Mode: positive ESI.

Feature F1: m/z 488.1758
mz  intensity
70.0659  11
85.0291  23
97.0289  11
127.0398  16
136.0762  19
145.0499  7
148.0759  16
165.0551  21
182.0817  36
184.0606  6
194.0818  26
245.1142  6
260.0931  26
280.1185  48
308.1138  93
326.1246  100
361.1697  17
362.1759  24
The ion is C21H30NO12+. (p = 1.00). Retention 270 s.
Peak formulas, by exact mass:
- m/z 70.0659 C4H8N+
- m/z 85.0291 C4H5O2+
- m/z 97.0289 C5H5O2+
- m/z 127.0398 C6H7O3+
- m/z 136.0762 C8H10NO+
- m/z 145.0499 C6H9O4+
- m/z 148.0759 C9H10NO+
- m/z 165.0551 C9H9O3+
- m/z 182.0817 C9H12NO3+
- m/z 184.0606 C8H10NO4+
- m/z 194.0818 C10H12NO3+
- m/z 260.0931 C14H14NO4+
- m/z 280.1185 C14H18NO5+
- m/z 308.1138 C15H18NO6+
- m/z 326.1246 C15H20NO7+

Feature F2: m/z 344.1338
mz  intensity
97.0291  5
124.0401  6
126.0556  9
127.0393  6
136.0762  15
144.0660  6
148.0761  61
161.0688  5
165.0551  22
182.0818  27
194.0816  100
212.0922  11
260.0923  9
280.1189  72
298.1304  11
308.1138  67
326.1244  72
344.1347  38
The ion is C15H22NO8+. (p = 1.00). Retention 271 s.
Peak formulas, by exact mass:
- m/z 97.0291 C5H5O2+
- m/z 124.0401 C6H6NO2+
- m/z 126.0556 C6H8NO2+
- m/z 127.0393 C6H7O3+
- m/z 136.0762 C8H10NO+
- m/z 144.0660 C6H10NO3+
- m/z 148.0761 C9H10NO+
- m/z 165.0551 C9H9O3+
- m/z 182.0818 C9H12NO3+
- m/z 194.0816 C10H12NO3+
- m/z 212.0922 C10H14NO4+
- m/z 260.0923 C14H14NO4+
- m/z 280.1189 C14H18NO5+
- m/z 298.1304 C14H20NO6+
- m/z 308.1138 C15H18NO6+
- m/z 326.1244 C15H20NO7+
- m/z 344.1347 C15H22NO8+ (precursor)

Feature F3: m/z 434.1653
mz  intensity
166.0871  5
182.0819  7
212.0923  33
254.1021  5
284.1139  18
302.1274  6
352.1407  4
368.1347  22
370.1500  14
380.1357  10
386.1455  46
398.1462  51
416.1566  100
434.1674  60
The ion is best explained as C18H28NO11+. Retention 271 s.
Peak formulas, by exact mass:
- m/z 166.0871 C9H12NO2+
- m/z 182.0819 C9H12NO3+
- m/z 212.0923 C10H14NO4+
- m/z 284.1139 C13H18NO6+
- m/z 352.1407 C17H22NO7+
- m/z 368.1347 C17H22NO8+
- m/z 370.1500 C17H24NO8+
- m/z 380.1357 C18H22NO8+
- m/z 386.1455 C17H24NO9+
- m/z 398.1462 C18H24NO9+
- m/z 416.1566 C18H26NO10+
- m/z 434.1674 C18H28NO11+ (precursor)

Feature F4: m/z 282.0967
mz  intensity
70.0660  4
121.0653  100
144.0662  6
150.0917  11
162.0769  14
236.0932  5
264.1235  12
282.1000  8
The ion is C13H16NO6+. (p = 0.98). Retention 271 s.
Peak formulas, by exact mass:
- m/z 70.0660 C4H8N+
- m/z 121.0653 C8H9O+
- m/z 144.0662 C6H10NO3+
- m/z 150.0917 C9H12NO+
- m/z 162.0769 C6H12NO4+
- m/z 236.0932 C12H14NO4+
- m/z 282.1000 C13H16NO6+ (precursor)

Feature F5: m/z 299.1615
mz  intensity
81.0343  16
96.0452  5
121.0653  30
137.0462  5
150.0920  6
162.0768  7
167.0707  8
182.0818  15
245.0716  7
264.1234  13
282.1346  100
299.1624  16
The ion is C14H23N2O5+. (p = 0.99). Retention 274 s.
Peak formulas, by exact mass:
- m/z 81.0343 C5H5O+
- m/z 96.0452 C5H6NO+
- m/z 121.0653 C8H9O+
- m/z 150.0920 C9H12NO+
- m/z 162.0768 C6H12NO4+
- m/z 167.0707 C9H11O3+
- m/z 182.0818 C9H12NO3+
- m/z 264.1234 C14H18NO4+
- m/z 282.1346 C14H20NO5+
- m/z 299.1624 C14H23N2O5+ (precursor)

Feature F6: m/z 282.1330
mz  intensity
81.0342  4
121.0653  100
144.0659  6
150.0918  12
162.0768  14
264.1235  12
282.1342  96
The ion is C14H20NO5+. (p = 1.00). Retention 275 s.
Peak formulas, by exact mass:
- m/z 81.0342 C5H5O+
- m/z 121.0653 C8H9O+
- m/z 144.0659 C6H10NO3+
- m/z 150.0918 C9H12NO+
- m/z 162.0768 C6H12NO4+
- m/z 264.1235 C14H18NO4+
- m/z 282.1342 C14H20NO5+ (precursor)

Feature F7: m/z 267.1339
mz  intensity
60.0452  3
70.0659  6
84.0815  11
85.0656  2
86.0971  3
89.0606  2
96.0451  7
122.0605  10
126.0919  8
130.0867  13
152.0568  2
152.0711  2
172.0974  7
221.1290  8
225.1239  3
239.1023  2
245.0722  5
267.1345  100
The ion is C13H19N2O4+. (p = 0.96). Retention 275 s.
Peak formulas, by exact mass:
- m/z 60.0452 C2H6NO+
- m/z 70.0659 C4H8N+
- m/z 84.0815 C5H10N+
- m/z 85.0656 C5H9O+
- m/z 86.0971 C5H12N+
- m/z 89.0606 C4H9O2+
- m/z 96.0451 C5H6NO+
- m/z 122.0605 C7H8NO+
- m/z 126.0919 C7H12NO+
- m/z 130.0867 C6H12NO2+
- m/z 152.0711 C8H10NO2+
- m/z 172.0974 C8H14NO3+
- m/z 221.1290 C12H17N2O2+
- m/z 225.1239 C11H17N2O3+
- m/z 267.1345 C13H19N2O4+ (precursor)

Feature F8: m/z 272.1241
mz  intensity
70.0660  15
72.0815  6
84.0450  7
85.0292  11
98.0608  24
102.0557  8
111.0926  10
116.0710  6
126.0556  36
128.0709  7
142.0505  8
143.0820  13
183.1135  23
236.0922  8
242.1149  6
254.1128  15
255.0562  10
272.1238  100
Ion formula probably C11H18N3O5+. Class: Carboxylic acids and derivatives. (p = 0.86). Retention 275 s.
Peak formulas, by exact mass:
- m/z 70.0660 C4H8N+
- m/z 72.0815 C4H10N+
- m/z 84.0450 C4H6NO+
- m/z 85.0292 C4H5O2+
- m/z 98.0608 C5H8NO+
- m/z 102.0557 C4H8NO2+
- m/z 111.0926 C6H11N2+
- m/z 116.0710 C5H10NO2+
- m/z 126.0556 C6H8NO2+
- m/z 128.0709 C6H10NO2+
- m/z 142.0505 C6H8NO3+
- m/z 143.0820 C6H11N2O2+
- m/z 183.1135 C9H15N2O2+
- m/z 242.1149 C10H16N3O4+
- m/z 272.1238 C11H18N3O5+ (precursor)

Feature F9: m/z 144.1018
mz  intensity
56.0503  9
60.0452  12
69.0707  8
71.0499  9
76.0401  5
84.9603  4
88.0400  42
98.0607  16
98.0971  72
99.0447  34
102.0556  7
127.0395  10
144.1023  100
The ion is C7H14NO2+. (p = 1.00). Retention 275 s.
Peak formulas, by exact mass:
- m/z 56.0503 C3H6N+
- m/z 60.0452 C2H6NO+
- m/z 69.0707 C5H9+
- m/z 71.0499 C4H7O+
- m/z 76.0401 C2H6NO2+
- m/z 88.0400 C3H6NO2+
- m/z 98.0607 C5H8NO+
- m/z 98.0971 C6H12N+
- m/z 99.0447 C5H7O2+
- m/z 102.0556 C4H8NO2+
- m/z 144.1023 C7H14NO2+ (precursor)

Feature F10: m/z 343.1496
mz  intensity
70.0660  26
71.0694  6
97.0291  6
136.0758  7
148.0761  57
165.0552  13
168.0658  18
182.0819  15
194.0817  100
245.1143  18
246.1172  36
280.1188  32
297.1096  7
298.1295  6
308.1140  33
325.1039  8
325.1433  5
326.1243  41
The ion is C15H23N2O7+. (p = 0.99). Retention 276 s.
Peak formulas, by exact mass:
- m/z 70.0660 C4H8N+
- m/z 97.0291 C5H5O2+
- m/z 136.0758 C8H10NO+
- m/z 148.0761 C9H10NO+
- m/z 165.0552 C9H9O3+
- m/z 168.0658 C8H10NO3+
- m/z 182.0819 C9H12NO3+
- m/z 194.0817 C10H12NO3+
- m/z 245.1143 C10H17N2O5+
- m/z 280.1188 C14H18NO5+
- m/z 297.1096 C13H17N2O6+
- m/z 298.1295 C14H20NO6+
- m/z 308.1140 C15H18NO6+
- m/z 326.1243 C15H20NO7+

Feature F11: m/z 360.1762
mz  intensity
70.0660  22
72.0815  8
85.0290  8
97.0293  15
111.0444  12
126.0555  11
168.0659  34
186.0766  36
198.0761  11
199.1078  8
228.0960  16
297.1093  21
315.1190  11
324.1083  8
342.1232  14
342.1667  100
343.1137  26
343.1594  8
The ion is C15H26N3O7+. Another ion of the same compound would help confirm this. (p = 0.93). Retention 277 s.
Peak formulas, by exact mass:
- m/z 70.0660 C4H8N+
- m/z 72.0815 C4H10N+
- m/z 85.0290 C4H5O2+
- m/z 97.0293 C5H5O2+
- m/z 111.0444 C6H7O2+
- m/z 126.0555 C6H8NO2+
- m/z 168.0659 C8H10NO3+
- m/z 186.0766 C8H12NO4+
- m/z 198.0761 C9H12NO4+
- m/z 199.1078 C9H15N2O3+
- m/z 297.1093 C13H17N2O6+
- m/z 315.1190 C13H19N2O7+
- m/z 342.1667 C15H24N3O6+

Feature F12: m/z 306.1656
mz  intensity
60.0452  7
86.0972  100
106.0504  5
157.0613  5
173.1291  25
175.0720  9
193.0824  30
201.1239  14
Ion C12H24N3O6+, likely [M+H]+ of C12H23N3O6; structure open. (p = 0.97). Retention 277 s.
Peak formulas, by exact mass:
- m/z 60.0452 C2H6NO+
- m/z 86.0972 C5H12N+
- m/z 106.0504 C3H8NO3+
- m/z 157.0613 C6H9N2O3+
- m/z 173.1291 C8H17N2O2+
- m/z 175.0720 C6H11N2O4+
- m/z 193.0824 C6H13N2O5+
- m/z 201.1239 C9H17N2O3+
Chance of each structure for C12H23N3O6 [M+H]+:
- Leu-Ser-Ser, CC(C)CC(N)C(=O)NC(CO)C(=O)NC(CO)C(=O)O, p=39%
- Ile-Ser-Ser, CCC(C)C(N)C(=O)NC(CO)C(=O)NC(CO)C(=O)O, p=8%
- something else, p=53%

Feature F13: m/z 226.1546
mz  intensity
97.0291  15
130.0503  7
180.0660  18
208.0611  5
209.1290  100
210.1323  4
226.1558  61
Ion C11H20N3O2+, likely [M+H]+ of C11H19N3O2; structure open. (p = 0.92). Retention 277 s.
Peak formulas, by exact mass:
- m/z 97.0291 C5H5O2+
- m/z 209.1290 C11H17N2O2+
- m/z 226.1558 C11H20N3O2+ (precursor)
Chance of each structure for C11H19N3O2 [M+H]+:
- NCCCCC1NC(=O)C2CCCN2C1=O, p=40%
- something else, p=60%

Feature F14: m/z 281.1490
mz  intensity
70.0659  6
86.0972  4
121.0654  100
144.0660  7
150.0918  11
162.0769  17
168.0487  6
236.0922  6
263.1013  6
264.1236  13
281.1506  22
Ion C14H21N2O4+, likely [M+H]+ of C14H20N2O4; structure open. (p = 0.72). Retention 278 s.
Peak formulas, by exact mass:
- m/z 70.0659 C4H8N+
- m/z 86.0972 C5H12N+
- m/z 121.0654 C8H9O+
- m/z 144.0660 C6H10NO3+
- m/z 150.0918 C9H12NO+
- m/z 162.0769 C6H12NO4+
- m/z 236.0922 C12H14NO4+
- m/z 264.1236 C14H18NO4+
- m/z 281.1506 C14H21N2O4+ (precursor)

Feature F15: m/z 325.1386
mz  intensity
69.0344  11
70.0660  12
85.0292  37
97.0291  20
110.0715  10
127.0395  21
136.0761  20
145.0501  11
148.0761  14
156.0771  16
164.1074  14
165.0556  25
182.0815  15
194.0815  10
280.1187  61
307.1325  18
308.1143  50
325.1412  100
The ion is C15H21N2O6+. Class: Carboxylic acids and derivatives. (p = 0.99). Retention 278 s.
Peak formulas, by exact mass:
- m/z 69.0344 C4H5O+
- m/z 70.0660 C4H8N+
- m/z 85.0292 C4H5O2+
- m/z 97.0291 C5H5O2+
- m/z 127.0395 C6H7O3+
- m/z 136.0761 C8H10NO+
- m/z 145.0501 C6H9O4+
- m/z 148.0761 C9H10NO+
- m/z 164.1074 C10H14NO+
- m/z 165.0556 C9H9O3+
- m/z 182.0815 C9H12NO3+
- m/z 194.0815 C10H12NO3+
- m/z 280.1187 C14H18NO5+
- m/z 308.1143 C15H18NO6+
- m/z 325.1412 C15H21N2O6+ (precursor)

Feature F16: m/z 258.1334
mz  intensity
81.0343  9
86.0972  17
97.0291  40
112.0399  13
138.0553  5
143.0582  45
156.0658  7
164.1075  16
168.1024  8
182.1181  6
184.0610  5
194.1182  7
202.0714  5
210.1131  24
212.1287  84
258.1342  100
The ion is C12H20NO5+. Class: Carboxylic acids and derivatives. (p = 0.99). Retention 279 s.
Peak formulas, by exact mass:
- m/z 81.0343 C5H5O+
- m/z 86.0972 C5H12N+
- m/z 97.0291 C5H5O2+
- m/z 112.0399 C5H6NO2+
- m/z 138.0553 C7H8NO2+
- m/z 156.0658 C7H10NO3+
- m/z 164.1075 C10H14NO+
- m/z 168.1024 C9H14NO2+
- m/z 182.1181 C10H16NO2+
- m/z 184.0610 C8H10NO4+
- m/z 194.1182 C11H16NO2+
- m/z 202.0714 C8H12NO5+
- m/z 210.1131 C11H16NO3+
- m/z 212.1287 C11H18NO3+
- m/z 258.1342 C12H20NO5+ (precursor)

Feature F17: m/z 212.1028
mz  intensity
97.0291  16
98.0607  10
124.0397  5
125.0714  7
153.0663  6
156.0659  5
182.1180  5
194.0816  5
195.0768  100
The ion is C9H14N3O3+. (p = 1.00). Retention 279 s.
Peak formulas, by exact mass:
- m/z 97.0291 C5H5O2+
- m/z 98.0607 C5H8NO+
- m/z 124.0397 C6H6NO2+
- m/z 125.0714 C6H9N2O+
- m/z 153.0663 C7H9N2O2+
- m/z 156.0659 C7H10NO3+
- m/z 195.0768 C9H11N2O3+

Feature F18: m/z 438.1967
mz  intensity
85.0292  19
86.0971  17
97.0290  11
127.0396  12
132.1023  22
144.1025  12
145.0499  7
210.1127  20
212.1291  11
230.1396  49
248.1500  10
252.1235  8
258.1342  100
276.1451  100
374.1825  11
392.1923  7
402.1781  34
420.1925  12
The ion is C18H32NO11+. (p = 0.96). Retention 279 s.
Peak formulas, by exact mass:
- m/z 85.0292 C4H5O2+
- m/z 86.0971 C5H12N+
- m/z 97.0290 C5H5O2+
- m/z 127.0396 C6H7O3+
- m/z 132.1023 C6H14NO2+
- m/z 144.1025 C7H14NO2+
- m/z 145.0499 C6H9O4+
- m/z 210.1127 C11H16NO3+
- m/z 212.1291 C11H18NO3+
- m/z 230.1396 C11H20NO4+
- m/z 248.1500 C11H22NO5+
- m/z 258.1342 C12H20NO5+
- m/z 276.1451 C12H22NO6+
- m/z 374.1825 C17H28NO8+
- m/z 392.1923 C17H30NO9+
- m/z 402.1781 C18H28NO9+

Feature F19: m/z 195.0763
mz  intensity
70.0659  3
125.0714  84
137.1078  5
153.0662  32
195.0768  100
The ion is C9H11N2O3+. (p = 1.00). Retention 280 s.
Peak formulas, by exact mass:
- m/z 70.0659 C4H8N+
- m/z 125.0714 C6H9N2O+
- m/z 153.0662 C7H9N2O2+
- m/z 195.0768 C9H11N2O3+ (precursor)

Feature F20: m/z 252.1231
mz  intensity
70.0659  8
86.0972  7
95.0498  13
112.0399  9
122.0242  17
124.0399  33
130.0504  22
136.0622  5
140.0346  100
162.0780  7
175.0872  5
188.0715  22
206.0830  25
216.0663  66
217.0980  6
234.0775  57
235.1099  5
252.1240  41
The ion is C13H18NO4+. (p = 1.00). Retention 281 s.
Peak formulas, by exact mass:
- m/z 70.0659 C4H8N+
- m/z 86.0972 C5H12N+
- m/z 95.0498 C6H7O+
- m/z 112.0399 C5H6NO2+
- m/z 122.0242 C6H4NO2+
- m/z 124.0399 C6H6NO2+
- m/z 130.0504 C5H8NO3+
- m/z 140.0346 C6H6NO3+
- m/z 188.0715 C11H10NO2+
- m/z 206.0830 C11H12NO3+
- m/z 252.1240 C13H18NO4+ (precursor)

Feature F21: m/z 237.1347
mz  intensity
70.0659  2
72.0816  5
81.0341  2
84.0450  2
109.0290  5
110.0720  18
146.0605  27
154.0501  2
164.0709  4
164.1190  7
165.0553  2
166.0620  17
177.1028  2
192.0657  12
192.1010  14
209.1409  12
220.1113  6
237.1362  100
Ion formula probably C11H17N4O2+. (p = 0.53). Retention 281 s.
Peak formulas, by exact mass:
- m/z 70.0659 C4H8N+
- m/z 72.0816 C4H10N+
- m/z 81.0341 C5H5O+
- m/z 84.0450 C4H6NO+
- m/z 109.0290 C6H5O2+
- m/z 110.0720 C5H8N3+
- m/z 146.0605 C9H8NO+
- m/z 164.0709 C9H10NO2+
- m/z 164.1190 C9H14N3+
- m/z 166.0620 C7H8N3O2+
- m/z 177.1028 C10H13N2O+
- m/z 192.1010 C9H12N4O+•
- m/z 209.1409 C10H17N4O+
- m/z 237.1362 C11H17N4O2+ (precursor)

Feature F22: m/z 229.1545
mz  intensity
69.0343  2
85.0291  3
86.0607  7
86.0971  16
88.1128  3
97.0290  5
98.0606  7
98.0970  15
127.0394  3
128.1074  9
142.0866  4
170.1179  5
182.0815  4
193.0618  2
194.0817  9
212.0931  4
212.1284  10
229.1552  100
Ion formula probably C11H21N2O3+. (p = 0.82). Retention 281 s.
Peak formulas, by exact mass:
- m/z 69.0343 C4H5O+
- m/z 85.0291 C4H5O2+
- m/z 86.0607 C4H8NO+
- m/z 86.0971 C5H12N+
- m/z 88.1128 C5H14N+
- m/z 97.0290 C5H5O2+
- m/z 98.0606 C5H8NO+
- m/z 98.0970 C6H12N+
- m/z 127.0394 C6H7O3+
- m/z 128.1074 C7H14NO+
- m/z 142.0866 C7H12NO2+
- m/z 170.1179 C9H16NO2+
- m/z 212.1284 C11H18NO3+
- m/z 229.1552 C11H21N2O3+ (precursor)

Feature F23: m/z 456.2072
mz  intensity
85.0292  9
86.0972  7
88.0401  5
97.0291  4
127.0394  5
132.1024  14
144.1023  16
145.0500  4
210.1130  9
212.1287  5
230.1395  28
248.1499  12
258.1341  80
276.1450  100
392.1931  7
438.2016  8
Ion C18H34NO12+, likely [M+H]+ of C18H33NO12; structure open. (p = 0.97). Retention 282 s.
Peak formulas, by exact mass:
- m/z 85.0292 C4H5O2+
- m/z 86.0972 C5H12N+
- m/z 88.0401 C3H6NO2+
- m/z 97.0291 C5H5O2+
- m/z 127.0394 C6H7O3+
- m/z 132.1024 C6H14NO2+
- m/z 144.1023 C7H14NO2+
- m/z 145.0500 C6H9O4+
- m/z 210.1130 C11H16NO3+
- m/z 212.1287 C11H18NO3+
- m/z 230.1395 C11H20NO4+
- m/z 248.1499 C11H22NO5+
- m/z 258.1341 C12H20NO5+
- m/z 276.1450 C12H22NO6+
- m/z 392.1931 C17H30NO9+
Chance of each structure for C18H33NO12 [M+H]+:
- CC(C)CC(NCC1(O)OCC(O)C(OC2OC(CO)C(O)C(O)C2O)C1O)C(=O)O, p=23%
- CC(C)CC(NCC1(O)OC(CO)C(OC2OC(CO)C(O)C(O)C2O)C1O)C(=O)O, p=13%
- something else, p=64%

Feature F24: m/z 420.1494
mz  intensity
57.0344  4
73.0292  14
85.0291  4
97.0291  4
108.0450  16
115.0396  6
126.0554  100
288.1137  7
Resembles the [M+H]+ spectrum of a known compound (Cc1occc(=O)c1OC1OC(COC2OCC(O)(CO)C2O)C(O)C(O)C1O, m/z 421.1341); the precursor differs by +HN -O. Likely C17H25NO11, observed as [M+H]+. Most simply O replaced by NH (such as acid to amide), position undetermined. The scaffold is a hypothesis. Retention 282 s.
Peak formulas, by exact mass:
- m/z 57.0344 C3H5O+
- m/z 85.0291 C4H5O2+
- m/z 97.0291 C5H5O2+
- m/z 108.0450 C6H6NO+
- m/z 115.0396 C5H7O3+
- m/z 126.0554 C6H8NO2+

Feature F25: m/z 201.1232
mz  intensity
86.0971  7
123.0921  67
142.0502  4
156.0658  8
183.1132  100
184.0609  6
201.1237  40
The ion is C9H17N2O3+. (p = 1.00). Retention 282 s.
Peak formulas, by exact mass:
- m/z 86.0971 C5H12N+
- m/z 123.0921 C7H11N2+
- m/z 142.0502 C6H8NO3+
- m/z 156.0658 C7H10NO3+
- m/z 183.1132 C9H15N2O2+
- m/z 201.1237 C9H17N2O3+ (precursor)

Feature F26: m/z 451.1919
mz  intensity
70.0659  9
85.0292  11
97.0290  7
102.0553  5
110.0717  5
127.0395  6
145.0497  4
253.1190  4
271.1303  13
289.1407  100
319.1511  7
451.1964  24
Ion formula probably C18H31N2O11+. (p = 0.63). Retention 283 s.
Peak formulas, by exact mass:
- m/z 70.0659 C4H8N+
- m/z 85.0292 C4H5O2+
- m/z 97.0290 C5H5O2+
- m/z 102.0553 C4H8NO2+
- m/z 127.0395 C6H7O3+
- m/z 145.0497 C6H9O4+
- m/z 253.1190 C12H17N2O4+
- m/z 271.1303 C12H19N2O5+
- m/z 289.1407 C12H21N2O6+
- m/z 319.1511 C13H23N2O7+
- m/z 451.1964 C18H31N2O11+ (precursor)
Chance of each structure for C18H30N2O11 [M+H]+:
- COC1=C(N)CC(O)(COC2OC(CO)C(O)C(O)C2O)CC1=NC(C(=O)O)C(C)O, p=7%
- COC1=C(N)CC(O)(COC2C(CO)OC(O)C(O)C2O)CC1=NC(C(=O)O)C(C)O, p=7%
- something else, p=86%

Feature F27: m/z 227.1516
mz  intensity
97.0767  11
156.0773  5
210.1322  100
Unknown. Retention 283 s.

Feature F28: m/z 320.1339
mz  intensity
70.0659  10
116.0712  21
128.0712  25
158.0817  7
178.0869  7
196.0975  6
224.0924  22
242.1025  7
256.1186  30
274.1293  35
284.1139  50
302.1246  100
The ion is C13H22NO8+. (p = 1.00). Retention 283 s.
Peak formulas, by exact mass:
- m/z 70.0659 C4H8N+
- m/z 116.0712 C5H10NO2+
- m/z 128.0712 C6H10NO2+
- m/z 158.0817 C7H12NO3+
- m/z 178.0869 C10H12NO2+
- m/z 196.0975 C10H14NO3+
- m/z 224.0924 C11H14NO4+
- m/z 242.1025 C11H16NO5+
- m/z 256.1186 C12H18NO5+
- m/z 274.1293 C12H20NO6+
- m/z 284.1139 C13H18NO6+
- m/z 302.1246 C13H20NO7+

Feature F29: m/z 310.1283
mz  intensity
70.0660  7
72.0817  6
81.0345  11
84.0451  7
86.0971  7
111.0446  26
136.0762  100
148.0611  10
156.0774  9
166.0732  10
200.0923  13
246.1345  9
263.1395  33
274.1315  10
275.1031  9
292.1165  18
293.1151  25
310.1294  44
The ion is C15H20NO6+. (p = 0.92). Retention 283 s.
Peak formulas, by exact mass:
- m/z 70.0660 C4H8N+
- m/z 72.0817 C4H10N+
- m/z 81.0345 C5H5O+
- m/z 84.0451 C4H6NO+
- m/z 86.0971 C5H12N+
- m/z 111.0446 C6H7O2+
- m/z 136.0762 C8H10NO+
- m/z 148.0611 C5H10NO4+
- m/z 200.0923 C9H14NO4+
- m/z 310.1294 C15H20NO6+ (precursor)

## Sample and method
Source given for the study: cereal vinegar sediment (food)
Acquired on: Q Exactive HF-X
Material: cereal vinegar sediment
Extract: 80% methanol
Method: positive mode, HSS T3, Q Exactive HF-X
Data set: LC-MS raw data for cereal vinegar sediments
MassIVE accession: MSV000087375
